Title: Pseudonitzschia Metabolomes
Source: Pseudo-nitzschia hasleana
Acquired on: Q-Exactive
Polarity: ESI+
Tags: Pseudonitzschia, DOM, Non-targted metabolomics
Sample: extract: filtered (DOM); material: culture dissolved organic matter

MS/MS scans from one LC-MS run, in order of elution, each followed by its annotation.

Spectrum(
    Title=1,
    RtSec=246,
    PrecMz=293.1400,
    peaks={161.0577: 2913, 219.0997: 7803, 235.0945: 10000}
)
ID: Unknown.

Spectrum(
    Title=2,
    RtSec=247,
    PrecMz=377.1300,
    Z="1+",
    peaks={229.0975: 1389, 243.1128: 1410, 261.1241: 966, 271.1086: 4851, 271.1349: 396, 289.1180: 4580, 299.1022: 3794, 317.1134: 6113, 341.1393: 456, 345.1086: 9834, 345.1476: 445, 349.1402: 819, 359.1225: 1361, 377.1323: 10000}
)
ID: No annotation.

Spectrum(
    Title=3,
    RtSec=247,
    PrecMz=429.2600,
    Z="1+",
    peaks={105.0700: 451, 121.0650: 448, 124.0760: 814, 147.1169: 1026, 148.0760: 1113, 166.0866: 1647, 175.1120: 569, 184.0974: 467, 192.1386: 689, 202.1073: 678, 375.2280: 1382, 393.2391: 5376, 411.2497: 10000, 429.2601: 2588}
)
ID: C21H37N2O7+; most likely C21H36N2O7 as [M+H]+. No structure assigned.
Peaks: 105.0700 = C8H9+; 121.0650 = C8H9O+; 124.0760 = C7H10NO+; 147.1169 = C11H15+; 148.0760 = C9H10NO+; 166.0866 = C9H12NO2+; 175.1120 = C12H15O+; 184.0974 = C9H14NO3+; 192.1386 = C12H18NO+; 202.1073 = C9H16NO4+; 375.2280 = C21H31N2O4+; 393.2391 = C21H33N2O5+; 411.2497 = C21H35N2O6+; 429.2601 = C21H37N2O7+ (precursor)

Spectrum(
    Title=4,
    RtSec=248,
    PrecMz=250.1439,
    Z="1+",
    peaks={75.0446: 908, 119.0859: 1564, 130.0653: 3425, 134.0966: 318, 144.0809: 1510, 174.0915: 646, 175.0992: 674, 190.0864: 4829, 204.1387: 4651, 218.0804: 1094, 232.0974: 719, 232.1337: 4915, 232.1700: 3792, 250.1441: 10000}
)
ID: Ion formula C14H20NO3+; adduct and structure open.
Peaks: 75.0446 = C3H7O2+; 119.0859 = C9H11+; 130.0653 = C9H8N+; 134.0966 = C9H12N+; 144.0809 = C10H10N+; 174.0915 = C11H12NO+; 175.0992 = C11H13NO+•; 190.0864 = C11H12NO2+; 204.1387 = C13H18NO+; 232.1337 = C14H18NO2+; 250.1441 = C14H20NO3+ (precursor)

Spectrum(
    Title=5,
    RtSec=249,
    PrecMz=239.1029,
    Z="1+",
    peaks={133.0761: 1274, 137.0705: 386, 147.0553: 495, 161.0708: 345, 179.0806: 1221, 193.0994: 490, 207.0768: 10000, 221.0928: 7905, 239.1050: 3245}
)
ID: C11H15N2O4+; most likely C11H14N2O4 as [M+H]+. No structure assigned.
Peaks: 133.0761 = C8H9N2+; 147.0553 = C8H7N2O+; 207.0768 = C10H11N2O3+; 221.0928 = C11H13N2O3+; 239.1050 = C11H15N2O4+ (precursor)
Structure candidates for C11H14N2O4 [M+H]+, most likely first: 3-[5-(3-methoxy-3-oxopropyl)pyrazin-2-yl]propanoic acid, COC(=O)CCc1cnc(CCC(=O)O)cn1 (17%); not listed (83%)

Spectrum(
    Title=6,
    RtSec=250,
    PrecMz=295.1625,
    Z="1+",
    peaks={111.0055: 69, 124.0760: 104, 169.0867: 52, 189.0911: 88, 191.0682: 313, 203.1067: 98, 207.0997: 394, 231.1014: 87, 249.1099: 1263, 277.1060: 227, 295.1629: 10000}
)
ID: C13H24N2NaO4+; most likely C13H24N2O4 as [M+Na]+. No structure assigned. This ion alone may not settle the call.
Peaks: 111.0055 = C3H4NaO3+; 124.0760 = C7H10NO+; 169.0867 = C9H13O3+; 189.0911 = C12H13O2+; 191.0682 = C9H12NaO3+; 203.1067 = C13H15O2+; 207.0997 = C10H16NaO3+; 249.1099 = C12H18NaO4+; 295.1629 = C13H24N2NaO4+ (precursor)

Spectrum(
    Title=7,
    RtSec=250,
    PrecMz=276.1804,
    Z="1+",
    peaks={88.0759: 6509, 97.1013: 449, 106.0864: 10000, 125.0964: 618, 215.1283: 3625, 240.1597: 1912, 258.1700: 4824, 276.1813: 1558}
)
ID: C13H26NO5+; most likely C13H25NO5 as [M+H]+. No structure assigned.
Peaks: 88.0759 = C4H10NO+; 97.1013 = C7H13+; 106.0864 = C4H12NO2+; 125.0964 = C8H13O+; 215.1283 = C11H19O4+; 240.1597 = C13H22NO3+; 258.1700 = C13H24NO4+; 276.1813 = C13H26NO5+ (precursor)
Structure candidates for C13H25NO5 [M+H]+, most likely first: O=C(O)CCCCCCCC(=O)OCCNCCO (in silico) (19%); O=C(O)CCCCCCCC(=O)N(CCO)CCO (in silico) (5%); not listed (76%)

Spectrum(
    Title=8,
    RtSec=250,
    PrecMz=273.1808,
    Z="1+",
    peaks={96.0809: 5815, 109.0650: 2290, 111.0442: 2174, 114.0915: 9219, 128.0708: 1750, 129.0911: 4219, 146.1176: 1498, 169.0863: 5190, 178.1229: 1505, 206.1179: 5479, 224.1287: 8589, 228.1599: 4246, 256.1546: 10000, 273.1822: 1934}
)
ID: C13H25N2O4+; most likely C13H24N2O4 as [M+H]+. No structure assigned.
Peaks: 96.0809 = C6H10N+; 109.0650 = C7H9O+; 111.0442 = C6H7O2+; 114.0915 = C6H12NO+; 128.0708 = C6H10NO2+; 129.0911 = C7H13O2+; 146.1176 = C7H16NO2+; 169.0863 = C9H13O3+; 178.1229 = C11H16NO+; 206.1179 = C12H16NO2+; 224.1287 = C12H18NO3+; 228.1599 = C12H22NO3+; 256.1546 = C13H22NO4+; 273.1822 = C13H25N2O4+ (precursor)
Structure candidates for C13H24N2O4 [M+H]+, most likely first: COC(=O)CCCCCNC(=O)CCCCC(N)=O (in silico) (19%); not listed (81%)
